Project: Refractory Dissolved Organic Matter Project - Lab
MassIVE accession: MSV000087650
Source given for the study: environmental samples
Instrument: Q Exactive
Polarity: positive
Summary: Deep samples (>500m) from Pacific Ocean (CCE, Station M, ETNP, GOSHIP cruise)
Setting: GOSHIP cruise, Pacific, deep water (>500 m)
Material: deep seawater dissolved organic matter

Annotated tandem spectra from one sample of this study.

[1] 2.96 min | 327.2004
(89.0592,100) (C4H9O2+)
(133.0854,92) (C6H13O3+)
(327.2010,24) (precursor)
(177.1114,15) (C8H17O4+)
(107.0697,8) (C4H11O3+)
(310.1278,5)
(309.1483,5)
(309.1145,3)
(87.0435,3)
(281.1527,3)
(281.1183,3)
(283.1743,3)
(130.0859,3)
(239.1487,2)
(151.0958,2)
(253.1201,2)
(295.1326,2)
(264.1232,2)
(267.1362,2)
(282.1338,2)
(299.1323,1)
(195.1222,1)
Result: Ion formula C14H31O8+; adduct and structure open. Estimated probability 1.00.

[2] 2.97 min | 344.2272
(133.0854,100) (C6H13O3+ from *CCOCCOCCO)
(89.0592,82) (C4H9O2+ from *CCOCCO)
(344.2267,48) (precursor)
(177.1116,25) (C8H17O4+ from *CCOCCOCCOCCO)
(327.2004,23) (C14H31O8+ loss of NH3)
(148.1118,11)
(316.1223,9)
(326.1564,9)
(107.0698,8) (C4H11O3+ from *OCCOCCO)
(326.1179,7)
(308.1139,7)
(280.1177,6)
(283.1752,6) (C12H27O7+ from *OCCOCCOCCOCCOCCOCCO)
(266.1018,5)
(281.1023,5)
(327.1034,5)
(294.0999,4)
(299.1084,4)
(300.2044,4)
(239.1493,4)
(262.1070,4)
(284.1120,4)
Result: [M+NH4]+ of C14H30O8: heptaethylene glycol, OCCOCCOCCOCCOCCOCCOCCO. Likely class: Organooxygen compounds. Estimated probability 0.91.
Candidates for C14H30O8 [M+NH4]+, with the chance of each: heptaethylene glycol, OCCOCCOCCOCCOCCOCCOCCO 0.91; something else 0.09

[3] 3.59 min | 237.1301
(237.1285,100) (precursor)
(139.0207,71) (C7H7OS+ loss of C7H14)
(111.1163,26) (C8H15+)
(167.0520,16) (C9H11OS+ loss of C5H10)
(209.0953,6)
(69.0694,6) (C5H9+)
(125.0050,3) (C6H5OS+)
(209.1326,3)
(181.0999,2)
(192.1017,2)
(177.0892,2)
(209.0570,2)
(191.1051,2)
(219.1148,2)
(222.1033,1)
(191.0699,1)
(195.0796,1)
(149.0954,1)
(225.0643,1)
(195.1165,1)
(220.1317,1)
(164.1067,1)
Result: Ion formula C14H21OS+; adduct and structure open. Estimated probability 1.00.

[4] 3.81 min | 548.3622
(133.0853,100) (C6H13O3+)
(89.0591,90) (C4H9O2+)
(177.1114,22) (C8H17O4+)
(87.0435,8) (C4H7O2+)
(107.0695,6) (C4H11O3+)
(131.0696,5) (C6H11O3+)
(530.2001,5)
(484.1695,4)
(498.1932,4)
(516.1860,3)
Result: Likely formula C24H50O12 ([M+NH4]+, ion C24H54NO12+). Likely class: Organooxygen compounds. Estimated probability 0.94.
Candidates for C24H50O12 [M+NH4]+, with the chance of each: CCOCCOCCOCCOCCOCCOCCOCCOCCOCCOCCOCCO (in silico) 0.13; something else 0.87

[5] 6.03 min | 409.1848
(409.1862,100) (precursor)
(331.1530,41) (C19H23O5+ loss of C2H6O3)
(391.1787,38)
(331.1166,30) (C18H19O6+ loss of C3H10O2)
(313.1425,28) (C19H21O4+ loss of C2H8O4)
(285.1467,27) (C18H21O3+)
(373.1622,27) (C21H25O6+ loss of 2 H2O)
(345.1678,27) (C20H25O5+ loss of CH2O2 + H2O)
(317.1386,25)
(349.1631,23) (C19H25O6+ loss of C2H4O2)
(377.1162,23)
(289.1416,23) (C17H21O4+)
(377.1584,23) (C20H25O7+ loss of CH4O)
(271.1314,22) (C17H19O3+)
(359.1489,22) (C20H23O6+ loss of CH6O2)
(349.1323,22)
(303.1575,20) (C18H23O4+)
(285.1145,20)
(299.1267,20) (C18H19O4+)
(363.1862,19)
(243.1368,19) (C16H19O2+)
(245.1161,18) (C15H17O3+)
Result: Likely formula C21H28O8 ([M+H]+, ion C21H29O8+). Estimated probability 0.95.

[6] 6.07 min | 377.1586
(377.1585,100) (precursor)
(359.1486,20) (C20H23O6+ loss of H2O)
(317.1388,14)
(331.1542,13) (C19H23O5+ loss of CH2O2)
(299.1272,11) (C18H19O4+ loss of C2H6O3)
(271.1316,11) (C17H19O3+)
(313.1430,10) (C19H21O4+ loss of CH2O2 + H2O)
(257.1162,9) (C16H17O3+)
(303.1224,9) (C17H19O5+ loss of C3H6O2)
(345.1338,9)
(359.1864,8)
(285.1477,8) (C18H21O3+ loss of C2H4O4)
(299.1634,7) (C19H23O3+ loss of CH2O4)
(285.1109,7) (C17H17O4+ loss of C3H8O3)
(243.1011,6) (C15H15O3+)
(243.1376,6) (C16H19O2+)
(215.1066,5) (C14H15O2+)
(239.1061,5) (C16H15O2+)
(313.1790,5)
(341.1376,5) (C20H21O5+ loss of 2 H2O)
(289.1425,5) (C17H21O4+ loss of C3H4O3)
(317.1754,5)
Result: Ion formula C20H25O7+; adduct and structure open. Estimated probability 0.99.

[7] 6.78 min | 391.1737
(391.1723,100) (precursor)
(149.0228,18) (C8H5O3+)
(373.1635,12) (C21H25O6+ loss of H2O)
(313.1418,11) (C19H21O4+ loss of C2H6O3)
(331.1534,11) (C19H23O5+ loss of C2H4O2)
(345.1690,9) (C20H25O5+ loss of CH2O2)
(285.1468,9) (C18H21O3+)
(327.1577,8) (C20H23O4+ loss of CH2O2 + H2O)
(359.1479,8) (C20H23O6+ loss of CH4O)
(373.2010,7)
(271.1319,7) (C17H19O3+)
(267.1367,6) (C18H19O2+)
(341.1363,6) (C20H21O5+ loss of CH6O2)
(295.1319,6) (C19H19O3+ loss of C2H8O4)
(253.1218,6) (C17H17O2+)
(317.1376,5) (C18H21O5+ loss of C3H6O2)
(299.1267,5) (C18H19O4+ loss of C3H8O3)
(313.1778,5) (C20H25O3+ loss of CH2O4)
(257.1169,5) (C16H17O3+)
(327.1938,5)
(299.1629,5) (C19H23O3+ loss of C2H4O4)
(303.1576,5) (C18H23O4+ loss of C3H4O3)
Result: Likely formula C21H26O7 ([M+H]+, ion C21H27O7+). Estimated probability 0.88.

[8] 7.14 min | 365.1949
(89.0592,100) (C4H9O2+)
(133.0856,85) (C6H13O3+)
(347.1854,85) (C20H27O5+ loss of H2O)
(305.1350,81)
(287.1275,76) (C17H19O4+ loss of C3H10O2)
(287.1618,70)
(195.1217,60) (C8H19O5+)
(333.1329,56)
(259.1306,55)
(97.1008,51) (C7H13+)
(245.1162,44) (C15H17O3+)
(273.1462,43)
(269.1539,41)
(301.1795,41) (C19H25O3+ loss of CH2O2 + H2O)
(319.1577,40)
(329.1741,39) (C20H25O4+ loss of 2 H2O)
(347.1503,39)
(315.1588,38) (C19H23O4+ loss of CH6O2)
(273.1088,37)
(255.1382,36)
(315.1230,35)
(319.1906,34) (C19H27O4+ loss of CH2O2)
Result: Likely formula C20H28O6 ([M+H]+, ion C20H29O6+). Estimated probability 0.91.

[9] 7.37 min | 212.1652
(212.1639,100) (precursor)
(166.1585,37) (C11H20N+ loss of CH2O2)
(149.1320,34) (C11H17+ loss of CH5NO2)
(167.1425,18) (C11H19O+ loss of CH3NO)
(184.1690,17) (C11H22NO+ loss of CO)
(194.1531,7) (C12H20NO+ loss of H2O)
(83.0850,7) (C6H11+)
(159.1163,5) (C12H15+ loss of 2 H2O + NH3)
(114.0910,4) (C6H12NO+ loss of C6H10O)
(81.0694,4) (C6H9+)
(111.0799,4) (C7H11O+)
(93.0694,3) (C7H9+)
(192.0564,3)
(107.0850,3) (C8H11+)
(177.1268,3) (C12H17O+ loss of H2O + NH3)
(97.0643,3) (C6H9O+)
(195.1377,3) (C12H19O2+ loss of NH3)
(69.0695,3) (C5H9+)
(109.1007,3) (C8H13+)
(100.0753,3) (C5H10NO+)
(128.1064,2) (C7H14NO+ loss of C5H8O)
(95.0851,2) (C7H11+)
Result: Ion formula C12H22NO2+; adduct and structure open. Estimated probability 1.00.
Candidates, with the chance of each: azacyclotridecane-2,13-dione, O=C1CCCCCCCCCCC(=O)N1 as [M+H]+ 0.16; 12-amino-12-oxododecanoic acid, NC(=O)CCCCCCCCCCC(=O)O as [M+H-H2O]+ (in silico) 0.09; something else 0.75

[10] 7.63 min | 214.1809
(196.1688,100) (C12H22NO+ loss of H2O)
(140.9999,67)
(158.0264,59)
(214.1800,56) (precursor)
(161.1319,32) (C12H17+ loss of 2 H2O + NH3)
(95.0848,25) (C7H11+)
(179.1428,18) (C12H19O+ loss of H2O + NH3)
(109.1008,10) (C8H13+)
(81.0696,9) (C6H9+)
(95.0488,8) (C6H7O+)
(197.1525,7) (C12H21O2+ loss of NH3)
(159.0105,6)
(85.0644,6) (C5H9O+)
(212.0594,6)
(186.1349,6)
(137.1326,6) (C10H17+ loss of C2H7NO2)
(119.0853,6) (C9H11+ loss of C3H13NO2)
(133.1010,5) (C10H13+ loss of C2H11NO2)
(97.1009,5) (C7H13+)
(97.0643,5) (C6H9O+)
Result: Ion formula C12H24NO2+; adduct and structure open. Estimated probability 0.96.

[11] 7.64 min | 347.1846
(347.1853,100) (precursor)
(247.1320,22) (C15H19O3+)
(329.1749,17) (C20H25O4+ loss of H2O)
(301.1796,14) (C19H25O3+ loss of CH2O2)
(287.1640,14) (C18H23O3+ loss of C2H4O2)
(159.1164,14) (C12H15+)
(229.1219,13) (C15H17O2+)
(205.1219,11) (C13H17O2+)
(201.1273,9) (C14H17O+)
(269.1527,9) (C18H21O2+ loss of C2H6O3)
(283.1689,8) (C19H23O2+ loss of CH2O2 + H2O)
(315.1592,8) (C19H23O4+ loss of CH4O)
(287.1252,7)
(227.1431,6) (C16H19O+)
(273.1467,6) (C17H21O3+ loss of C3H6O2)
(259.1690,6) (C17H23O2+ loss of C3H4O3)
(259.1312,6) (C16H19O3+ loss of C4H8O2)
(255.1370,5) (C17H19O2+ loss of C3H8O3)
(269.1178,5)
(241.1581,5) (C17H21O+)
(241.1214,5) (C16H17O2+)
(227.1071,5)
Result: Ion formula C20H27O5+; adduct and structure open. Estimated probability 0.99.

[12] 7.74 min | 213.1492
(127.0748,100) (C7H11O2+ loss of C5H10O)
(195.1371,88) (C12H19O2+ loss of H2O)
(213.1466,43) (precursor)
(57.0694,25) (C4H9+)
(171.1371,8) (C10H19O2+ loss of C2H2O)
(139.0748,8) (C8H11O2+ loss of C4H10O)
(185.0953,4)
(185.1323,3)
(157.1003,3)
(171.1170,2)
(153.1270,2)
(167.1428,2)
(125.1321,2)
(177.1259,2)
(109.0637,2)
(129.0899,2)
(198.1014,1)
(171.0793,1)
Result: Likely formula C12H20O3 ([M+H]+, ion C12H21O3+). Estimated probability 0.94.

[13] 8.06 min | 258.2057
(226.1796,100) (C13H24NO2+ loss of CH4O)
(163.1478,16) (C12H19+ loss of C2H9NO3)
(181.1583,13) (C12H21O+ loss of C2H7NO2)
(180.1743,12) (C12H22N+ loss of C2H6O3)
(173.1321,6) (C13H17+ loss of CH11NO3)
(198.1848,6) (C12H24NO+ loss of C2H4O2)
(208.1690,5) (C13H22NO+ loss of CH6O2)
(227.1830,5)
(227.1633,3)
(209.1534,3)
(191.1426,2)
(213.1845,2)
(81.0695,2)
(107.0851,2)
(95.0851,2)
(121.1007,1)
(83.0852,1)
(97.1007,1)
(111.0801,1)
Result: Likely formula C14H27NO3 ([M+H]+, ion C14H28NO3+). Likely class: Fatty Acyls. Estimated probability 0.97.
Candidates for C14H27NO3 [M+H]+, with the chance of each: COC(=O)CCCCCCCCCCCC(N)=O (in silico) 0.09; 14-amino-14-oxotetradecanoic acid, NC(=O)CCCCCCCCCCCCC(=O)O (in silico) 0.03; something else 0.88

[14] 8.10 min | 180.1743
(180.1741,100) (precursor)
(163.1478,2) (C12H19+ loss of NH3)
(165.0694,1)
(107.0849,1) (C8H11+ loss of C4H11N)
(110.0961,1) (C7H12N+ loss of C5H10)
(152.0781,1)
(121.1001,1) (C9H13+ loss of C3H9N)
Result: Ion formula C12H22N+; adduct and structure open. Possibly formed in the source. Estimated probability 1.00.

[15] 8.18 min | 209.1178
(209.1161,100) (precursor)
(153.0541,11) (C8H9O3+ loss of C4H8)
(181.1216,8) (C11H17O2+ loss of CO)
(191.1059,7) (C12H15O2+ loss of H2O)
(111.0435,4) (C6H7O2+ loss of C6H10O)
(125.0592,3) (C7H9O2+ loss of C5H8O)
(163.1111,3) (C11H15O+ loss of CH2O2)
(193.0848,1) (C11H13O3+ loss of CH4)
(109.0278,1) (C6H5O2+)
(135.0434,1) (C8H7O2+ loss of C4H10O)
(149.0958,1) (C10H13O+ loss of C2H4O2)
(83.0485,1) (C5H7O+)
(181.1007,1)
(135.1165,1) (C10H15+ loss of C2H2O3)
(145.1011,1) (C11H13+ loss of CH2O2 + H2O)
(97.0642,1) (C6H9O+)
(107.0487,1) (C7H7O+)
(194.1077,1)
(121.1008,1) (C9H13+ loss of C3H4O3)
Result: Ion formula C12H17O3+; adduct and structure open. Estimated probability 0.99.

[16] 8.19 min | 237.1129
(209.1166,100) (C12H17O3+ loss of CO)
(219.1737,53)
(177.1632,34)
(179.1425,33)
(237.1113,31) (precursor)
(181.0491,23) (C9H9O4+ loss of C4H8)
(151.1112,22) (C10H15O+ loss of C3H2O3)
(153.0541,19) (C8H9O3+ loss of C5H8O)
(177.1268,19)
(161.1320,18)
(201.1632,18)
(137.0956,18) (C9H13O+)
(191.1060,14) (C12H15O2+ loss of CH2O2)
(121.1008,14) (C9H13+)
(175.1476,13)
(109.1007,12) (C8H13+)
(111.0800,11) (C7H11O+)
(111.0437,10) (C6H7O2+)
(219.1005,9) (C13H15O3+ loss of H2O)
(135.1163,9) (C10H15+)
(107.0849,8) (C8H11+)
(163.1114,6) (C11H15O+ loss of C2H2O3)
Result: Ion formula C13H17O4+; adduct and structure open. Estimated probability 0.99.

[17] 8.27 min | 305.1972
(187.0962,100) (C9H15O4+)
(129.0542,45) (C6H9O3+)
(115.0751,32) (C6H11O2+)
(155.0698,29) (C8H11O3+)
(161.0796,24) (C7H13O4+)
(287.1634,22)
(259.1693,21)
(245.1524,21)
(245.1159,20)
(143.0702,19) (C7H11O3+)
(89.0594,19) (C4H9O2+)
(111.0436,18) (C6H7O2+)
(231.1002,13)
(231.1362,13)
(145.1210,10) (C8H17O2+)
(227.1420,9)
(217.1213,9) (C14H17O2+ loss of CH12O4)
(273.1485,9)
(185.1317,8) (C14H17+)
(227.1049,8)
(159.1155,8) (C12H15+)
(259.1312,7)
Result: Likely formula C15H28O6 ([M+H]+, ion C15H29O6+). Likely class: Fatty Acyls. Estimated probability 0.94.

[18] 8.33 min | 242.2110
(242.2108,100) (precursor)
(210.1846,15) (C13H24NO+ loss of CH4O)
(225.1843,9) (C14H25O2+ loss of NH3)
(175.1477,7) (C13H19+ loss of CH9NO2)
(95.0850,4) (C7H11+)
(109.1008,4) (C8H13+)
(193.1582,3) (C13H21O+ loss of CH7NO)
(192.1740,3) (C13H22N+ loss of CH6O2)
(81.0695,2) (C6H9+)
(133.1008,2) (C10H13+)
(71.0488,2) (C4H7O+)
(93.0694,2) (C7H9+)
(83.0850,2) (C6H11+)
(119.0852,2) (C9H11+)
(147.1164,2) (C11H15+ loss of C3H13NO2)
(149.1323,1) (C11H17+ loss of C3H11NO2)
(97.1006,1) (C7H13+)
(107.0849,1) (C8H11+)
(111.0800,1) (C7H11O+)
(69.0700,1) (C5H9+)
(67.0542,1) (C5H7+)
(121.1007,1) (C9H13+)
Result: Ion formula C14H28NO2+; adduct and structure open. Estimated probability 1.00.

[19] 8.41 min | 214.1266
(214.1250,100) (precursor)
(102.0002,77) (C3H4NOS+)
(71.0850,7) (C5H11+ from *CCCCC)
(141.0002,4)
(158.0266,3)
(57.0701,3)
Result: [M+H]+ of C11H19NOS: Octhilinone, CCCCCCCCn1sccc1=O. Estimated probability 0.96.
Candidates for C11H19NOS [M+H]+, with the chance of each: Octhilinone, CCCCCCCCn1sccc1=O 0.96; something else 0.04

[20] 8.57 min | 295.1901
(221.1167,100) (C13H17O3+ loss of C4H10O)
(239.1271,38) (C13H19O4+ loss of C4H8)
(85.0280,33) (C4H5O2+)
(193.1219,25) (C12H17O2+)
(101.0229,19) (C4H5O3+)
(175.1113,18) (C12H15O+)
(139.1114,18) (C9H15O+)
(203.1061,13)
(295.1919,13) (precursor)
(179.1061,8) (C11H15O2+)
(249.1837,7) (C16H25O2+ loss of CH2O2)
(83.0852,6) (C6H11+)
(195.1738,6) (C13H23O+)
(165.0544,6) (C9H9O3+)
(121.1005,6) (C9H13+)
(161.0960,6) (C11H13O+)
(133.1006,5) (C10H13+)
(277.2161,4)
(277.1781,4)
(277.1221,3)
(137.0957,3)
(267.1384,3)
Result: Ion formula C17H27O4+; adduct and structure open. Estimated probability 1.00.

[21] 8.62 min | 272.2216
(240.1953,100) (C14H26NO2+ loss of CH4O)
(194.1900,12) (C13H24N+ loss of C2H6O3)
(177.1637,12) (C13H21+ loss of C2H9NO3)
(195.1740,12) (C13H23O+ loss of C2H7NO2)
(212.1990,6)
(226.2519,6)
(223.1675,5) (C14H23O2+ loss of CH7NO)
(187.1467,5) (C14H19+ loss of CH11NO3)
(121.1001,5) (C9H13+)
(95.0848,4) (C7H11+)
(222.1851,4)
(241.1792,4)
(257.1317,4)
(212.1506,4)
(257.0921,3)
(135.1145,3)
Result: Likely formula C15H29NO3 ([M+H]+, ion C15H30NO3+). Estimated probability 0.95.

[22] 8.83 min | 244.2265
(62.0597,100) (C2H8NO+)
(227.2001,57) (C14H27O2+ loss of NH3)
(244.2264,42) (precursor)
(202.0855,31)
(226.2165,17) (C14H28NO+ loss of H2O)
(183.1734,11) (C12H23O+ loss of C2H7NO)
(95.0850,10) (C7H11+)
(109.1008,7) (C8H13+)
(229.0996,7)
(85.1008,5) (C6H13+)
(71.0852,5) (C5H11+)
(212.0190,3)
(211.0090,3)
(211.0531,3)
(57.0700,3)
(123.1157,3)
Result: NAE 12:0, C14H29NO2, [M+H]+; N-acylethanolamine by its class-specific fragments. The spectrum gives chain length, not branching or attachment site.

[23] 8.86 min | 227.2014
(191.1788,100) (C14H23+ loss of 2 H2O)
(151.1476,99) (C11H19+ loss of C3H8O2)
(123.1165,76) (C9H15+)
(227.1994,67) (precursor)
(209.1646,57)
(199.1114,44)
(135.1171,35)
(109.1008,30) (C8H13+)
(209.0951,30)
(185.0958,29)
(149.1320,28) (C11H17+ loss of C3H10O2)
(185.1300,28)
(209.1895,27) (C14H25O+ loss of H2O)
(121.1009,26) (C9H13+)
(199.1474,23)
(95.0849,22) (C7H11+)
(209.1319,20)
(69.0697,19) (C5H9+)
(145.1410,18)
(107.0851,16) (C8H11+)
(171.1162,16)
(167.1425,16) (C11H19O+ loss of C3H8O)
Result: Likely formula C14H26O2 ([M+H]+, ion C14H27O2+). Estimated probability 0.92.

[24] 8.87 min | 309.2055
(193.1218,100) (C12H17O2+)
(249.1843,80) (C16H25O2+ loss of C2H4O2)
(277.1792,78) (C17H25O3+ loss of CH4O)
(221.1166,67) (C13H17O3+ loss of C5H12O)
(281.2104,35) (C17H29O3+ loss of CO)
(115.0385,33) (C5H7O3+)
(175.1114,30) (C12H15O+)
(179.1062,29) (C11H15O2+)
(253.1424,26) (C14H21O4+ loss of C4H8)
(197.0803,23) (C10H13O4+)
(165.0543,22) (C9H9O3+)
(209.1165,19) (C12H17O3+)
(137.0595,15) (C8H9O2+)
(203.1061,15)
(225.1474,14) (C13H21O3+ loss of C5H8O)
(239.1261,13) (C13H19O4+ loss of C5H10)
(85.0280,10) (C4H5O2+)
(207.1010,10) (C12H15O3+)
(295.1894,10) (C17H27O4+ loss of CH2)
(83.0849,10) (C6H11+)
(133.1009,9) (C10H13+)
(207.1373,8) (C13H19O2+)
Result: Ion formula C18H29O4+; adduct and structure open. Estimated probability 0.93.

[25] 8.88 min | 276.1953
(234.1845,100) (C15H24NO+ loss of C2H2O)
(161.0956,36) (C11H13O+)
(276.1956,33) (precursor)
(203.1064,17) (C13H15O2+ loss of C4H11N)
(259.1689,17) (C17H23O2+ loss of NH3)
(217.1582,17) (C15H21O+ loss of C2H5NO)
(233.1892,15) (C16H25O+ loss of HNCO)
(220.1326,14) (C13H18NO2+ loss of C4H8)
(231.1739,12) (C16H23O+ loss of CH3NO)
(177.1271,10) (C12H17O+ loss of C5H9NO)
(163.1112,5) (C11H15O+)
(213.1625,4)
(183.1158,3)
(175.1104,3)
(189.1264,3)
(189.1630,3)
(241.1582,2)
(201.1264,2)
(159.1167,2)
(199.1479,2)
(57.0701,2)
(173.1317,2)
Result: Ion formula C17H26NO2+; adduct and structure open. Estimated probability 0.98.
